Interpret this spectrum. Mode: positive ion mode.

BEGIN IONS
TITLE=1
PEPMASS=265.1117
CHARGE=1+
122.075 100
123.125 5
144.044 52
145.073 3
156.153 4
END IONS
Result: Composition C12H17N4OS+; not identified further. Likely class: Diazines. Confidence 0.99. tR 5.9 min. Collision energy 35.
Peak formulas, by exact mass: 144.044 C9H6NO+; 122.075 C3H12N3S+

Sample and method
Listed for the study as a whole: Physcomitrium patens, blank sample
Mass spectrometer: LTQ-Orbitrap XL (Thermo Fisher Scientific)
This injection: strain: Gransden; organism: Physcomitrium patens; tissue: gametophore; treatment: 34S treatment
Data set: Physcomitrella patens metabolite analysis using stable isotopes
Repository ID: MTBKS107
